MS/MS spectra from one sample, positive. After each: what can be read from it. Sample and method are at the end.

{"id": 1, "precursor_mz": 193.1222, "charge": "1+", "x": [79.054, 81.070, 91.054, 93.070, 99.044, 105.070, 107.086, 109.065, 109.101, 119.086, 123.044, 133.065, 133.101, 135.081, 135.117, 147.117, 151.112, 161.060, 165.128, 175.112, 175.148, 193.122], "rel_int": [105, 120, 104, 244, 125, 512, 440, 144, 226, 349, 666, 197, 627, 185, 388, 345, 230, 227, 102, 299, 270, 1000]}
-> Ion formula C12H17O2+; adduct and structure open. (p = 1.00). Retention 4.5 min.
Peaks: 79.054: C6H7+ loss of C6H10O2 | 81.070: C6H9+ loss of C6H8O2 | 91.054: C7H7+ loss of C5H10O2 | 93.070: C7H9+ loss of C5H8O2 | 99.044: C5H7O2+ loss of C7H10 | 105.070: C8H9+ loss of C4H8O2 | 107.086: C8H11+ loss of C4H6O2 | 109.065: C7H9O+ loss of C5H8O | 109.101: C8H13+ loss of C4H4O2 | 119.086: C9H11+ loss of C3H6O2 | 123.044: C7H7O2+ loss of C5H10 | 133.065: C9H9O+ loss of C3H8O | 133.101: C10H13+ loss of C2H4O2 | 135.081: C9H11O+ loss of C3H6O | 135.117: C10H15+ loss of C2H2O2 | 147.117: C11H15+ loss of CH2O2 | 151.112: C10H15O+ loss of C2H2O | 165.128: C11H17O+ loss of CO | 175.112: C12H15O+ loss of H2O | 193.122: precursor

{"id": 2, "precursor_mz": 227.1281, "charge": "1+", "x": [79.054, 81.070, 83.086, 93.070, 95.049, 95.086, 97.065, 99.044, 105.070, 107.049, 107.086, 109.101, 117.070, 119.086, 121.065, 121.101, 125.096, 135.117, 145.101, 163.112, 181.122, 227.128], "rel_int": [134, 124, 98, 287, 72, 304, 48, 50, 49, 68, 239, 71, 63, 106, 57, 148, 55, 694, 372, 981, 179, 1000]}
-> Ion formula C12H19O4+; adduct and structure open. (p = 1.00). Retention 4.9 min.
Peaks: 79.054: C6H7+ loss of C6H12O4 | 81.070: C6H9+ loss of C6H10O4 | 83.086: C6H11+ loss of C6H8O4 | 93.070: C7H9+ loss of C5H10O4 | 95.049: C6H7O+ loss of C6H12O3 | 95.086: C7H11+ loss of C5H8O4 | 97.065: C6H9O+ loss of C6H10O3 | 99.044: C5H7O2+ loss of C7H12O2 | 105.070: C8H9+ loss of C4H10O4 | 107.049: C7H7O+ loss of C5H12O3 | 107.086: C8H11+ loss of C4H8O4 | 109.101: C8H13+ loss of C4H6O4 | 117.070: C9H9+ loss of C3H10O4 | 119.086: C9H11+ loss of C3H8O4 | 121.065: C8H9O+ loss of C4H10O3 | 121.101: C9H13+ loss of C3H6O4 | 125.096: C8H13O+ loss of C4H6O3 | 135.117: C10H15+ loss of C2H4O4 | 145.101: C11H13+ loss of CH6O4 | 163.112: C11H15O+ loss of CH2O2 + H2O | 181.122: C11H17O2+ loss of CH2O2 | 227.128: precursor

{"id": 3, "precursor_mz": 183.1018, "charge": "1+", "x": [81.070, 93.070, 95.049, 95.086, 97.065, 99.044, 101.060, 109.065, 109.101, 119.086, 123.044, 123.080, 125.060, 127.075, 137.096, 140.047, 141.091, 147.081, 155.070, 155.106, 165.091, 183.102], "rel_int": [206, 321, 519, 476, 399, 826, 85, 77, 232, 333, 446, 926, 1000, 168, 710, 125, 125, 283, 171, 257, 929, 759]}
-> Ion formula C10H15O3+; adduct and structure open. (p = 1.00). Retention 4.6 min.
Peaks: 81.070: C6H9+ loss of C4H6O3 | 93.070: C7H9+ loss of C3H6O3 | 95.049: C6H7O+ loss of C4H8O2 | 95.086: C7H11+ loss of C3H4O3 | 97.065: C6H9O+ loss of C4H6O2 | 99.044: C5H7O2+ loss of C5H8O | 101.060: C5H9O2+ loss of C5H6O | 109.065: C7H9O+ loss of C3H6O2 | 109.101: C8H13+ loss of C2H2O3 | 119.086: C9H11+ loss of CH2O2 + H2O | 123.044: C7H7O2+ loss of C3H8O | 123.080: C8H11O+ loss of C2H4O2 | 125.060: C7H9O2+ loss of C3H6O | 127.075: C7H11O2+ loss of C3H4O | 137.096: C9H13O+ loss of CH2O2 | 140.047: C7H8O3+• | 141.091: C8H13O2+ loss of C2H2O | 147.081: C10H11O+ loss of 2 H2O | 155.070: C8H11O3+ loss of C2H4 | 155.106: C9H15O2+ loss of CO | 165.091: C10H13O2+ loss of H2O | 183.102: precursor

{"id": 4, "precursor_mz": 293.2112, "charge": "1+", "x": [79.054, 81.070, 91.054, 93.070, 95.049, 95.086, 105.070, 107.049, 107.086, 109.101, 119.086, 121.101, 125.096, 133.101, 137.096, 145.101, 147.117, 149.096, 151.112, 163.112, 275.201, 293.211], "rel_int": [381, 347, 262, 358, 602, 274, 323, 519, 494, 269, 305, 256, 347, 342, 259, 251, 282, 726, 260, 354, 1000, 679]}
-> Ion formula C18H29O3+; adduct and structure open. (p = 1.00). Retention 4.9 min.
Peaks: 79.054: C6H7+ | 81.070: C6H9+ | 91.054: C7H7+ | 93.070: C7H9+ | 95.049: C6H7O+ loss of C12H22O2 | 95.086: C7H11+ loss of C11H18O3 | 105.070: C8H9+ loss of C10H20O3 | 107.049: C7H7O+ loss of C11H22O2 | 107.086: C8H11+ loss of C10H18O3 | 109.101: C8H13+ loss of C10H16O3 | 119.086: C9H11+ loss of C9H18O3 | 121.101: C9H13+ loss of C9H16O3 | 125.096: C8H13O+ loss of C10H16O2 | 133.101: C10H13+ loss of C8H16O3 | 137.096: C9H13O+ loss of C9H16O2 | 145.101: C11H13+ loss of C7H16O3 | 147.117: C11H15+ loss of C7H14O3 | 149.096: C10H13O+ loss of C8H16O2 | 151.112: C10H15O+ loss of C8H14O2 | 163.112: C11H15O+ loss of C7H14O2 | 275.201: C18H27O2+ loss of H2O | 293.211: precursor

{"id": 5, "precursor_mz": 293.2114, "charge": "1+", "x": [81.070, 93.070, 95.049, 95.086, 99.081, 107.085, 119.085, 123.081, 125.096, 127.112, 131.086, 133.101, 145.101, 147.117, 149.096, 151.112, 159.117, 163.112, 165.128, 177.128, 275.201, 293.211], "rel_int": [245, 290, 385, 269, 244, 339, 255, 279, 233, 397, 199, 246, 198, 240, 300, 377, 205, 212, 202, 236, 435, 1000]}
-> Ion formula C18H29O3+; adduct and structure open. (p = 1.00). Retention 4.5 min.
Peaks: 81.070: C6H9+ | 93.070: C7H9+ | 95.049: C6H7O+ loss of C12H22O2 | 95.086: C7H11+ loss of C11H18O3 | 99.081: C6H11O+ loss of C12H18O2 | 107.085: C8H11+ loss of C10H18O3 | 119.085: C9H11+ loss of C9H18O3 | 123.081: C8H11O+ loss of C10H18O2 | 125.096: C8H13O+ loss of C10H16O2 | 127.112: C8H15O+ loss of C10H14O2 | 131.086: C10H11+ loss of C8H18O3 | 133.101: C10H13+ loss of C8H16O3 | 145.101: C11H13+ loss of C7H16O3 | 147.117: C11H15+ loss of C7H14O3 | 149.096: C10H13O+ loss of C8H16O2 | 151.112: C10H15O+ loss of C8H14O2 | 159.117: C12H15+ loss of C6H14O3 | 163.112: C11H15O+ loss of C7H14O2 | 165.128: C11H17O+ loss of C7H12O2 | 177.128: C12H17O+ loss of C6H12O2 | 275.201: C18H27O2+ loss of H2O | 293.211: precursor

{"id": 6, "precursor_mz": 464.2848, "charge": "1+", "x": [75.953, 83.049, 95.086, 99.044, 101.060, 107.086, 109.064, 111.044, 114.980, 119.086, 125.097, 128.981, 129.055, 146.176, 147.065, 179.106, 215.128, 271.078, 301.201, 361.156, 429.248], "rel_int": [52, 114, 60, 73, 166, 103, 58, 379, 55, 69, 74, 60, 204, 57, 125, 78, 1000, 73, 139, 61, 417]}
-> C22H42NO9+; most likely C22H38O9 as [M+NH4]+. No structure assigned. Class: Carboxylic acids and derivatives. (p = 0.97). Retention 4.7 min.
Peaks: 83.049: C5H7O+ | 95.086: C7H11+ | 99.044: C5H7O2+ | 101.060: C5H9O2+ | 107.086: C8H11+ | 109.064: C7H9O+ | 111.044: C6H7O2+ | 119.086: C9H11+ | 125.097: C8H13O+ | 129.055: C6H9O3+ | 147.065: C6H11O4+ | 179.106: C11H15O2+ | 215.128: C11H19O4+ | 301.201: C16H29O5+ loss of C6H13NO4 | 429.248: C22H37O8+ loss of H2O + NH3

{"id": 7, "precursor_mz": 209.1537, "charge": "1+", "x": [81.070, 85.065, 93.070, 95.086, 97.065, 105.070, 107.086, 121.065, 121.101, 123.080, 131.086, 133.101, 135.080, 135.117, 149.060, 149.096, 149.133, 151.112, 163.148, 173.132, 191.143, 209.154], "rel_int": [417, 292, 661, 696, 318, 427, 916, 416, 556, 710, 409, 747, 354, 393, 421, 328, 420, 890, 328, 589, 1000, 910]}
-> Ion formula C13H21O2+; adduct and structure open. (p = 1.00). Retention 4.7 min.
Peaks: 81.070: C6H9+ loss of C7H12O2 | 85.065: C5H9O+ loss of C8H12O | 93.070: C7H9+ loss of C6H12O2 | 95.086: C7H11+ loss of C6H10O2 | 97.065: C6H9O+ loss of C7H12O | 105.070: C8H9+ loss of C5H12O2 | 107.086: C8H11+ loss of C5H10O2 | 121.065: C8H9O+ loss of C5H12O | 121.101: C9H13+ loss of C4H8O2 | 123.080: C8H11O+ loss of C5H10O | 131.086: C10H11+ loss of C3H10O2 | 133.101: C10H13+ loss of C3H8O2 | 135.080: C9H11O+ loss of C4H10O | 135.117: C10H15+ loss of C3H6O2 | 149.096: C10H13O+ loss of C3H8O | 149.133: C11H17+ loss of C2H4O2 | 151.112: C10H15O+ loss of C3H6O | 163.148: C12H19+ loss of CH2O2 | 173.132: C13H17+ loss of 2 H2O | 191.143: C13H19O+ loss of H2O | 209.154: precursor

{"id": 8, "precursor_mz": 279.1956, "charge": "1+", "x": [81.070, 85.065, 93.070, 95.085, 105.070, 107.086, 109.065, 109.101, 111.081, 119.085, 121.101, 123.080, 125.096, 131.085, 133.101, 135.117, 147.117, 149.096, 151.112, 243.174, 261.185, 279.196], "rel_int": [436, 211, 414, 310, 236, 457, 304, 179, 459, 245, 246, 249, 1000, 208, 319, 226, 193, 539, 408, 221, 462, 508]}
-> Ion formula C17H27O3+; adduct and structure open. (p = 1.00). Retention 4.4 min.
Peaks: 81.070: C6H9+ loss of C11H18O3 | 85.065: C5H9O+ loss of C12H18O2 | 93.070: C7H9+ loss of C10H18O3 | 95.085: C7H11+ loss of C10H16O3 | 105.070: C8H9+ loss of C9H18O3 | 107.086: C8H11+ loss of C9H16O3 | 109.065: C7H9O+ loss of C10H18O2 | 109.101: C8H13+ loss of C9H14O3 | 111.081: C7H11O+ loss of C10H16O2 | 119.085: C9H11+ loss of C8H16O3 | 121.101: C9H13+ loss of C8H14O3 | 123.080: C8H11O+ loss of C9H16O2 | 125.096: C8H13O+ loss of C9H14O2 | 131.085: C10H11+ loss of C7H16O3 | 133.101: C10H13+ loss of C7H14O3 | 135.117: C10H15+ loss of C7H12O3 | 147.117: C11H15+ loss of C6H12O3 | 149.096: C10H13O+ loss of C7H14O2 | 151.112: C10H15O+ loss of C7H12O2 | 243.174: C17H23O+ loss of 2 H2O | 261.185: C17H25O2+ loss of H2O | 279.196: precursor

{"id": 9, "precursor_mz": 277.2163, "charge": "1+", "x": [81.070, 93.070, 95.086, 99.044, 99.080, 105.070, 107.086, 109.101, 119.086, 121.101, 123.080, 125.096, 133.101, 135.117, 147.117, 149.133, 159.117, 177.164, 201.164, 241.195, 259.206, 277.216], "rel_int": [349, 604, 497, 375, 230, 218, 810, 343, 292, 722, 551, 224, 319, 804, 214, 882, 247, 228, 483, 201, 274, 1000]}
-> Ion formula C18H29O2+; adduct and structure open. (p = 1.00). Retention 4.7 min.
Peaks: 81.070: C6H9+ loss of C12H20O2 | 93.070: C7H9+ loss of C11H20O2 | 95.086: C7H11+ loss of C11H18O2 | 99.044: C5H7O2+ loss of C13H22 | 99.080: C6H11O+ loss of C12H18O | 105.070: C8H9+ loss of C10H20O2 | 107.086: C8H11+ loss of C10H18O2 | 109.101: C8H13+ loss of C10H16O2 | 119.086: C9H11+ loss of C9H18O2 | 121.101: C9H13+ loss of C9H16O2 | 123.080: C8H11O+ loss of C10H18O | 125.096: C8H13O+ loss of C10H16O | 133.101: C10H13+ loss of C8H16O2 | 135.117: C10H15+ loss of C8H14O2 | 147.117: C11H15+ loss of C7H14O2 | 149.133: C11H17+ loss of C7H12O2 | 159.117: C12H15+ loss of C6H14O2 | 177.164: C13H21+ loss of C5H8O2 | 201.164: C15H21+ loss of C3H8O2 | 241.195: C18H25+ loss of 2 H2O | 259.206: C18H27O+ loss of H2O | 277.216: precursor

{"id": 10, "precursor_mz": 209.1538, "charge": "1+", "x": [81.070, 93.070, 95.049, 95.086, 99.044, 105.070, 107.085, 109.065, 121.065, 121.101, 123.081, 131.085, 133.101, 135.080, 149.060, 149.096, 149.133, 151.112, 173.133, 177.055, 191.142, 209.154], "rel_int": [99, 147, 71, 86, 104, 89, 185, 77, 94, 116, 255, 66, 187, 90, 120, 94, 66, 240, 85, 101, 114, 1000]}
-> Ion formula C13H21O2+; adduct and structure open. (p = 1.00). Retention 4.8 min.
Peaks: 81.070: C6H9+ loss of C7H12O2 | 93.070: C7H9+ loss of C6H12O2 | 95.049: C6H7O+ loss of C7H14O | 95.086: C7H11+ loss of C6H10O2 | 99.044: C5H7O2+ loss of C8H14 | 105.070: C8H9+ loss of C5H12O2 | 107.085: C8H11+ loss of C5H10O2 | 109.065: C7H9O+ loss of C6H12O | 121.065: C8H9O+ loss of C5H12O | 121.101: C9H13+ loss of C4H8O2 | 123.081: C8H11O+ loss of C5H10O | 131.085: C10H11+ loss of C3H10O2 | 133.101: C10H13+ loss of C3H8O2 | 135.080: C9H11O+ loss of C4H10O | 149.096: C10H13O+ loss of C3H8O | 149.133: C11H17+ loss of C2H4O2 | 151.112: C10H15O+ loss of C3H6O | 173.133: C13H17+ loss of 2 H2O | 191.142: C13H19O+ loss of H2O | 209.154: precursor

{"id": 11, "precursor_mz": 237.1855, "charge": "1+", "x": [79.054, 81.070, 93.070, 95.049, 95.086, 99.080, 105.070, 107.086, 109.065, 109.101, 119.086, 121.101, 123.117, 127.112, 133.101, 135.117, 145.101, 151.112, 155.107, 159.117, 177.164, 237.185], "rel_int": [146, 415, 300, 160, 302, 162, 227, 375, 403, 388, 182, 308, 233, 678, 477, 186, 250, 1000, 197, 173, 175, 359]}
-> Ion formula C15H25O2+; adduct and structure open. (p = 1.00). Retention 4.9 min.
Peaks: 79.054: C6H7+ loss of C9H18O2 | 81.070: C6H9+ loss of C9H16O2 | 93.070: C7H9+ loss of C8H16O2 | 95.049: C6H7O+ loss of C9H18O | 95.086: C7H11+ loss of C8H14O2 | 99.080: C6H11O+ loss of C9H14O | 105.070: C8H9+ loss of C7H16O2 | 107.086: C8H11+ loss of C7H14O2 | 109.065: C7H9O+ loss of C8H16O | 109.101: C8H13+ loss of C7H12O2 | 119.086: C9H11+ loss of C6H14O2 | 121.101: C9H13+ loss of C6H12O2 | 123.117: C9H15+ loss of C6H10O2 | 127.112: C8H15O+ loss of C7H10O | 133.101: C10H13+ loss of C5H12O2 | 135.117: C10H15+ loss of C5H10O2 | 151.112: C10H15O+ loss of C5H10O | 155.107: C9H15O2+ loss of C6H10 | 159.117: C12H15+ loss of C3H10O2 | 177.164: C13H21+ loss of C2H4O2 | 237.185: precursor

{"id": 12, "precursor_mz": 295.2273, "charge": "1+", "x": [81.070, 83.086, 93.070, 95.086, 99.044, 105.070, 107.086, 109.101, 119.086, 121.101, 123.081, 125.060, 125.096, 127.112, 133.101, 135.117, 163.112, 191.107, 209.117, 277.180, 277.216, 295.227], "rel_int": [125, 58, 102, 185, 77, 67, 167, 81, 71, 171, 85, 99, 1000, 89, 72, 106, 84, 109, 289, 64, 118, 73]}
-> Ion formula C18H31O3+; adduct and structure open. (p = 1.00). Retention 4.7 min.
Peaks: 81.070: C6H9+ | 83.086: C6H11+ | 93.070: C7H9+ | 95.086: C7H11+ | 99.044: C5H7O2+ loss of C13H24O | 105.070: C8H9+ loss of C10H22O3 | 107.086: C8H11+ loss of C10H20O3 | 109.101: C8H13+ loss of C10H18O3 | 119.086: C9H11+ loss of C9H20O3 | 121.101: C9H13+ loss of C9H18O3 | 123.081: C8H11O+ loss of C10H20O2 | 125.060: C7H9O2+ loss of C11H22O | 125.096: C8H13O+ loss of C10H18O2 | 127.112: C8H15O+ loss of C10H16O2 | 133.101: C10H13+ loss of C8H18O3 | 135.117: C10H15+ loss of C8H16O3 | 163.112: C11H15O+ loss of C7H16O2 | 209.117: C12H17O3+ loss of C6H14 | 277.216: C18H29O2+ loss of H2O | 295.227: precursor

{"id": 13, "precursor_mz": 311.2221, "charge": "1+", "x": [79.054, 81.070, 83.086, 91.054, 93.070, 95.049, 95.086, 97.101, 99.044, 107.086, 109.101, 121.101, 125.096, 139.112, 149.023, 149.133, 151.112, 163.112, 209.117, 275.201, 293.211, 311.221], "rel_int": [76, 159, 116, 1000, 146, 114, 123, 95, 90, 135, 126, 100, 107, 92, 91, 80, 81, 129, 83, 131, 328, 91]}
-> Ion formula C18H31O4+; adduct and structure open. (p = 1.00). Retention 4.9 min.
Peaks: 79.054: C6H7+ | 81.070: C6H9+ | 83.086: C6H11+ | 91.054: C7H7+ | 93.070: C7H9+ | 95.049: C6H7O+ | 95.086: C7H11+ | 97.101: C7H13+ | 99.044: C5H7O2+ | 107.086: C8H11+ | 109.101: C8H13+ | 121.101: C9H13+ loss of C9H18O4 | 125.096: C8H13O+ loss of C10H18O3 | 139.112: C9H15O+ loss of C9H16O3 | 149.133: C11H17+ loss of C7H14O4 | 151.112: C10H15O+ loss of C8H16O3 | 163.112: C11H15O+ loss of C7H16O3 | 209.117: C12H17O3+ loss of C6H14O | 275.201: C18H27O2+ loss of 2 H2O | 293.211: C18H29O3+ loss of H2O | 311.221: precursor

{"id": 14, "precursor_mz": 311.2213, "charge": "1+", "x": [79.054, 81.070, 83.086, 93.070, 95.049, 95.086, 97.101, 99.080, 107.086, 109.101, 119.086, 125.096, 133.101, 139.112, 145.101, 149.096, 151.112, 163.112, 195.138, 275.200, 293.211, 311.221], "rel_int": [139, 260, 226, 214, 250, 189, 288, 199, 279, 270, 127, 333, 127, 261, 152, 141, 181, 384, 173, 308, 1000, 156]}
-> Ion formula C18H31O4+; adduct and structure open. (p = 0.99). Retention 4.4 min.
Peaks: 79.054: C6H7+ | 81.070: C6H9+ | 83.086: C6H11+ | 93.070: C7H9+ | 95.049: C6H7O+ | 95.086: C7H11+ | 97.101: C7H13+ | 99.080: C6H11O+ | 107.086: C8H11+ | 109.101: C8H13+ | 119.086: C9H11+ loss of C9H20O4 | 125.096: C8H13O+ loss of C10H18O3 | 133.101: C10H13+ loss of C8H18O4 | 139.112: C9H15O+ loss of C9H16O3 | 145.101: C11H13+ loss of C7H18O4 | 149.096: C10H13O+ loss of C8H18O3 | 151.112: C10H15O+ loss of C8H16O3 | 163.112: C11H15O+ loss of C7H16O3 | 195.138: C12H19O2+ loss of C6H12O2 | 275.200: C18H27O2+ loss of 2 H2O | 293.211: C18H29O3+ loss of H2O | 311.221: precursor

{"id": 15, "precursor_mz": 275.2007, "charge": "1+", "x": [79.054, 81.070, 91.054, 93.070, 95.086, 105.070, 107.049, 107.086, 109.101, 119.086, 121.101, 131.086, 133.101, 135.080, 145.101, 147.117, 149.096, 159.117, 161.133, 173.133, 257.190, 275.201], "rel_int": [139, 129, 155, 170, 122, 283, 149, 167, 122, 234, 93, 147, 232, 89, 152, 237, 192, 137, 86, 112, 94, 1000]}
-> Ion formula C18H27O2+; adduct and structure open. (p = 1.00). Retention 4.9 min.
Peaks: 79.054: C6H7+ loss of C12H20O2 | 81.070: C6H9+ loss of C12H18O2 | 91.054: C7H7+ loss of C11H20O2 | 93.070: C7H9+ loss of C11H18O2 | 95.086: C7H11+ loss of C11H16O2 | 105.070: C8H9+ loss of C10H18O2 | 107.049: C7H7O+ loss of C11H20O | 107.086: C8H11+ loss of C10H16O2 | 109.101: C8H13+ loss of C10H14O2 | 119.086: C9H11+ loss of C9H16O2 | 121.101: C9H13+ loss of C9H14O2 | 131.086: C10H11+ loss of C8H16O2 | 133.101: C10H13+ loss of C8H14O2 | 135.080: C9H11O+ loss of C9H16O | 145.101: C11H13+ loss of C7H14O2 | 147.117: C11H15+ loss of C7H12O2 | 149.096: C10H13O+ loss of C8H14O | 159.117: C12H15+ loss of C6H12O2 | 161.133: C12H17+ loss of C6H10O2 | 173.133: C13H17+ loss of C5H10O2 | 257.190: C18H25O+ loss of H2O | 275.201: precursor

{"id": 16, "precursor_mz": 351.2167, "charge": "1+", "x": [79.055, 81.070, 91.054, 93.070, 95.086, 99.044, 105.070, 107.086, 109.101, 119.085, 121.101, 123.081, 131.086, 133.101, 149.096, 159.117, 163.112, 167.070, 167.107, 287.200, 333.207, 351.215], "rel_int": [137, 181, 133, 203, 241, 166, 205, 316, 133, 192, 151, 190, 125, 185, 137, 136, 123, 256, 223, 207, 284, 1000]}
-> Ion formula C20H31O5+; adduct and structure open. (p = 1.00). Retention 4.6 min.
Peaks: 79.055: C6H7+ | 81.070: C6H9+ | 91.054: C7H7+ | 93.070: C7H9+ | 95.086: C7H11+ | 99.044: C5H7O2+ | 105.070: C8H9+ | 107.086: C8H11+ | 109.101: C8H13+ | 119.085: C9H11+ | 121.101: C9H13+ | 123.081: C8H11O+ | 131.086: C10H11+ | 133.101: C10H13+ | 149.096: C10H13O+ | 159.117: C12H15+ loss of C8H16O5 | 163.112: C11H15O+ loss of C9H16O4 | 167.070: C9H11O3+ loss of C11H20O2 | 167.107: C10H15O2+ loss of C10H16O3 | 287.200: C19H27O2+ loss of CH2O2 + H2O | 333.207: C20H29O4+ loss of H2O | 351.215: precursor

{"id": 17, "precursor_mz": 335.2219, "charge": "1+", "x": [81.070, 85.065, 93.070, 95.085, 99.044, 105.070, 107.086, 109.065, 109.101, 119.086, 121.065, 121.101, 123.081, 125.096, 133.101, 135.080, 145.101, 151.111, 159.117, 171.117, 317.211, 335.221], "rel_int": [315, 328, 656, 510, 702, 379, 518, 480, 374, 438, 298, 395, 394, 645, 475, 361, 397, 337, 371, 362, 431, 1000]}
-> Ion formula C20H31O4+; adduct and structure open. (p = 1.00). Retention 4.4 min.
Peaks: 81.070: C6H9+ | 85.065: C5H9O+ | 93.070: C7H9+ | 95.085: C7H11+ | 99.044: C5H7O2+ | 105.070: C8H9+ | 107.086: C8H11+ | 109.065: C7H9O+ | 109.101: C8H13+ | 119.086: C9H11+ | 121.065: C8H9O+ | 121.101: C9H13+ | 123.081: C8H11O+ | 125.096: C8H13O+ | 133.101: C10H13+ | 135.080: C9H11O+ | 145.101: C11H13+ loss of C9H18O4 | 151.111: C10H15O+ loss of C10H16O3 | 159.117: C12H15+ loss of C8H16O4 | 171.117: C13H15+ loss of C7H16O4 | 317.211: C20H29O3+ loss of H2O | 335.221: precursor

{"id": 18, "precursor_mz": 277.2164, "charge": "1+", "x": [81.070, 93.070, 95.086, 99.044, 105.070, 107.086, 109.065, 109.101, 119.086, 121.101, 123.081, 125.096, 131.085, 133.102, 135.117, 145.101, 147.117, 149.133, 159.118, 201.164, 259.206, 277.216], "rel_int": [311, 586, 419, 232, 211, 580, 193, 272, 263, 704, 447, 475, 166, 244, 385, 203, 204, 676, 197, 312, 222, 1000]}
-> Ion formula C18H29O2+; adduct and structure open. Class: Prenol lipids. (p = 1.00). Retention 4.9 min.
Peaks: 81.070: C6H9+ loss of C12H20O2 | 93.070: C7H9+ loss of C11H20O2 | 95.086: C7H11+ loss of C11H18O2 | 99.044: C5H7O2+ loss of C13H22 | 105.070: C8H9+ loss of C10H20O2 | 107.086: C8H11+ loss of C10H18O2 | 109.065: C7H9O+ loss of C11H20O | 109.101: C8H13+ loss of C10H16O2 | 119.086: C9H11+ loss of C9H18O2 | 121.101: C9H13+ loss of C9H16O2 | 123.081: C8H11O+ loss of C10H18O | 125.096: C8H13O+ loss of C10H16O | 131.085: C10H11+ loss of C8H18O2 | 133.102: C10H13+ loss of C8H16O2 | 135.117: C10H15+ loss of C8H14O2 | 145.101: C11H13+ loss of C7H16O2 | 147.117: C11H15+ loss of C7H14O2 | 149.133: C11H17+ loss of C7H12O2 | 159.118: C12H15+ loss of C6H14O2 | 201.164: C15H21+ loss of C3H8O2 | 259.206: C18H27O+ loss of H2O | 277.216: precursor

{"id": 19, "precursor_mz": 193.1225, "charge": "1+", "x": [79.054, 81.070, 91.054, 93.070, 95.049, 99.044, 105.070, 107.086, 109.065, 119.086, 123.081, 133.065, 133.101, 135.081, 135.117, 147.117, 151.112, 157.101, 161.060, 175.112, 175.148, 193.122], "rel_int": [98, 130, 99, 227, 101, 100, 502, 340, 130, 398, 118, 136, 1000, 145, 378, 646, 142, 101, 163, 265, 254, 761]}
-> Ion formula C12H17O2+; adduct and structure open. (p = 1.00). Retention 4.6 min.
Peaks: 79.054: C6H7+ loss of C6H10O2 | 81.070: C6H9+ loss of C6H8O2 | 91.054: C7H7+ loss of C5H10O2 | 93.070: C7H9+ loss of C5H8O2 | 95.049: C6H7O+ loss of C6H10O | 99.044: C5H7O2+ loss of C7H10 | 105.070: C8H9+ loss of C4H8O2 | 107.086: C8H11+ loss of C4H6O2 | 109.065: C7H9O+ loss of C5H8O | 119.086: C9H11+ loss of C3H6O2 | 123.081: C8H11O+ loss of C4H6O | 133.065: C9H9O+ loss of C3H8O | 133.101: C10H13+ loss of C2H4O2 | 135.081: C9H11O+ loss of C3H6O | 135.117: C10H15+ loss of C2H2O2 | 147.117: C11H15+ loss of CH2O2 | 151.112: C10H15O+ loss of C2H2O | 157.101: C12H13+ loss of 2 H2O | 175.112: C12H15O+ loss of H2O | 193.122: precursor

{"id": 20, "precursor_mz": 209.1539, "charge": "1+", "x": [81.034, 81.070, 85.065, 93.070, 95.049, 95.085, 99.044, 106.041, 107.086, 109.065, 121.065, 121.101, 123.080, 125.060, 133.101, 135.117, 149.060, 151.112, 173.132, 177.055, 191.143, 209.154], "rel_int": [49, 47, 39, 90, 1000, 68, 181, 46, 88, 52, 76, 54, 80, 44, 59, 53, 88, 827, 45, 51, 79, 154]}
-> Ion formula C13H21O2+; adduct and structure open. (p = 1.00). Retention 4.5 min.
Peaks: 81.034: C5H5O+ loss of C8H16O | 81.070: C6H9+ loss of C7H12O2 | 93.070: C7H9+ loss of C6H12O2 | 95.049: C6H7O+ loss of C7H14O | 95.085: C7H11+ loss of C6H10O2 | 99.044: C5H7O2+ loss of C8H14 | 107.086: C8H11+ loss of C5H10O2 | 109.065: C7H9O+ loss of C6H12O | 121.065: C8H9O+ loss of C5H12O | 121.101: C9H13+ loss of C4H8O2 | 123.080: C8H11O+ loss of C5H10O | 125.060: C7H9O2+ loss of C6H12 | 133.101: C10H13+ loss of C3H8O2 | 135.117: C10H15+ loss of C3H6O2 | 151.112: C10H15O+ loss of C3H6O | 173.132: C13H17+ loss of 2 H2O | 191.143: C13H19O+ loss of H2O | 209.154: precursor

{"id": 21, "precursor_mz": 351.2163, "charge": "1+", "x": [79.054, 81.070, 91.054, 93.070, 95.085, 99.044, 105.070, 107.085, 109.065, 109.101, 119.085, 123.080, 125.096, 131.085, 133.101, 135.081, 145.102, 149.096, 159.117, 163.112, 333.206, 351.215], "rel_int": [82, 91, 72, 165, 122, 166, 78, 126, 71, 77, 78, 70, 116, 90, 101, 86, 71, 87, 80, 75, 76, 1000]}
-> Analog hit: 5-hydroxyculmorin | CC1(C)C(O)CCC2(C)C3C(O)CC2(C)C(O)C31 | [M+H-2H2O]+ | delta +132.0423 | +C5H8O4. Ion formula C20H31O5+. Treat the relationship as a lead only. Retention 4.5 min.
Peaks: 79.054: C6H7+ | 81.070: C6H9+ | 91.054: C7H7+ | 93.070: C7H9+ | 95.085: C7H11+ | 105.070: C8H9+ | 107.085: C8H11+ | 109.065: C7H9O+ | 109.101: C8H13+ | 119.085: C9H11+ | 123.080: C8H11O+ | 125.096: C8H13O+ | 131.085: C10H11+ | 133.101: C10H13+ | 135.081: C9H11O+ | 145.102: C11H13+ | 149.096: C10H13O+ | 159.117: C12H15+ loss of C8H16O5 | 163.112: C11H15O+ loss of C9H16O4 | 333.206: C20H29O4+ loss of H2O | 351.215: precursor

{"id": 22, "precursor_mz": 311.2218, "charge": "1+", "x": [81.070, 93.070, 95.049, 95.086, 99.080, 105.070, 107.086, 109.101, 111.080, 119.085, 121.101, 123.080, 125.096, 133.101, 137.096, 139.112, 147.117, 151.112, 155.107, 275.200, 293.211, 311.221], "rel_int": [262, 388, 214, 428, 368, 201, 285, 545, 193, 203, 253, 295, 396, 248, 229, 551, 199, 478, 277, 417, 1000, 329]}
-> Ion formula C18H31O4+; adduct and structure open. Class: Fatty Acyls. (p = 1.00). Retention 4.5 min.
Peaks: 81.070: C6H9+ | 93.070: C7H9+ | 95.049: C6H7O+ | 95.086: C7H11+ | 99.080: C6H11O+ | 105.070: C8H9+ | 107.086: C8H11+ | 109.101: C8H13+ | 111.080: C7H11O+ | 119.085: C9H11+ loss of C9H20O4 | 121.101: C9H13+ loss of C9H18O4 | 123.080: C8H11O+ loss of C10H20O3 | 125.096: C8H13O+ loss of C10H18O3 | 133.101: C10H13+ loss of C8H18O4 | 137.096: C9H13O+ loss of C9H18O3 | 139.112: C9H15O+ loss of C9H16O3 | 147.117: C11H15+ loss of C7H16O4 | 151.112: C10H15O+ loss of C8H16O3 | 155.107: C9H15O2+ loss of C9H16O2 | 275.200: C18H27O2+ loss of 2 H2O | 293.211: C18H29O3+ loss of H2O | 311.221: precursor

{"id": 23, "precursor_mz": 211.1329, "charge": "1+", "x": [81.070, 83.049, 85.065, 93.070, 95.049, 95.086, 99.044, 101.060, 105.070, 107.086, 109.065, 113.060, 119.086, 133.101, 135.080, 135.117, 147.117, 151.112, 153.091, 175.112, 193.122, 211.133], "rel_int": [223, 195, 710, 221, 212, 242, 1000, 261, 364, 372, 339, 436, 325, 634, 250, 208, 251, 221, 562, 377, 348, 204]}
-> Ion formula C12H19O3+; adduct and structure open. (p = 1.00). Retention 4.6 min.
Peaks: 81.070: C6H9+ loss of C6H10O3 | 83.049: C5H7O+ loss of C7H12O2 | 85.065: C5H9O+ loss of C7H10O2 | 93.070: C7H9+ loss of C5H10O3 | 95.049: C6H7O+ loss of C6H12O2 | 95.086: C7H11+ loss of C5H8O3 | 99.044: C5H7O2+ loss of C7H12O | 101.060: C5H9O2+ loss of C7H10O | 105.070: C8H9+ loss of C4H10O3 | 107.086: C8H11+ loss of C4H8O3 | 109.065: C7H9O+ loss of C5H10O2 | 113.060: C6H9O2+ loss of C6H10O | 119.086: C9H11+ loss of C3H8O3 | 133.101: C10H13+ loss of C2H6O3 | 135.080: C9H11O+ loss of C3H8O2 | 135.117: C10H15+ loss of C2H4O3 | 147.117: C11H15+ loss of CH2O2 + H2O | 151.112: C10H15O+ loss of C2H4O2 | 153.091: C9H13O2+ loss of C3H6O | 175.112: C12H15O+ loss of 2 H2O | 193.122: C12H17O2+ loss of H2O | 211.133: precursor

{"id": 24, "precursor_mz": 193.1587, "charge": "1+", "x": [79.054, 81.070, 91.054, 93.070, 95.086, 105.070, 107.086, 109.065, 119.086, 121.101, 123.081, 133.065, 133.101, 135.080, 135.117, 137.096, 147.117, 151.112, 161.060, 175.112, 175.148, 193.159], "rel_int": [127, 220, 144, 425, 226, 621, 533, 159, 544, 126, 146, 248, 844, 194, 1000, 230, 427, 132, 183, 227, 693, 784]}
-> Ion formula C13H21O+; adduct and structure open. (p = 1.00). Retention 4.7 min.
Peaks: 79.054: C6H7+ loss of C7H14O | 81.070: C6H9+ loss of C7H12O | 91.054: C7H7+ loss of C6H14O | 93.070: C7H9+ loss of C6H12O | 95.086: C7H11+ loss of C6H10O | 105.070: C8H9+ loss of C5H12O | 107.086: C8H11+ loss of C5H10O | 109.065: C7H9O+ loss of C6H12 | 119.086: C9H11+ loss of C4H10O | 121.101: C9H13+ loss of C4H8O | 123.081: C8H11O+ loss of C5H10 | 133.101: C10H13+ loss of C3H8O | 135.080: C9H11O+ loss of C4H10 | 135.117: C10H15+ loss of C3H6O | 137.096: C9H13O+ loss of C4H8 | 147.117: C11H15+ loss of C2H6O | 151.112: C10H15O+ loss of C3H6 | 175.148: C13H19+ loss of H2O | 193.159: precursor

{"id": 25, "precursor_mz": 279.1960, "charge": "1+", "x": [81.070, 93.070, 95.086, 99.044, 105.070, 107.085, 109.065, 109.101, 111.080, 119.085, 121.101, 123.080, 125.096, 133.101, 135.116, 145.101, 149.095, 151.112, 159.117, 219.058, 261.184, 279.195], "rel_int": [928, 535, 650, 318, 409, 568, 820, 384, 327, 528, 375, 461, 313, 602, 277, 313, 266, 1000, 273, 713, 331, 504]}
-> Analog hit: 5-hydroxyculmorin | CC1(C)C(O)CCC2(C)C3C(O)CC2(C)C(O)C31 | [M+H-H2O]+ | delta +42.0106 | +C2H2O. That gives C17H27O3+. The link is tentative. Retention 4.5 min.
Peaks: 81.070: C6H9+ loss of C11H18O3 | 93.070: C7H9+ loss of C10H18O3 | 95.086: C7H11+ loss of C10H16O3 | 105.070: C8H9+ loss of C9H18O3 | 107.085: C8H11+ loss of C9H16O3 | 109.065: C7H9O+ loss of C10H18O2 | 109.101: C8H13+ loss of C9H14O3 | 111.080: C7H11O+ loss of C10H16O2 | 119.085: C9H11+ loss of C8H16O3 | 121.101: C9H13+ loss of C8H14O3 | 123.080: C8H11O+ loss of C9H16O2 | 125.096: C8H13O+ loss of C9H14O2 | 133.101: C10H13+ loss of C7H14O3 | 135.116: C10H15+ loss of C7H12O3 | 145.101: C11H13+ loss of C6H14O3 | 149.095: C10H13O+ loss of C7H14O2 | 151.112: C10H15O+ loss of C7H12O2 | 159.117: C12H15+ loss of C5H12O3 | 261.184: C17H25O2+ loss of H2O | 279.195: precursor

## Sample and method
Organism listed for the study: Homo sapiens
Instrument: Q Exactive
Material: surface swab
Setting: house
Extract: ethanol
Dataset: Homechem LCMS data
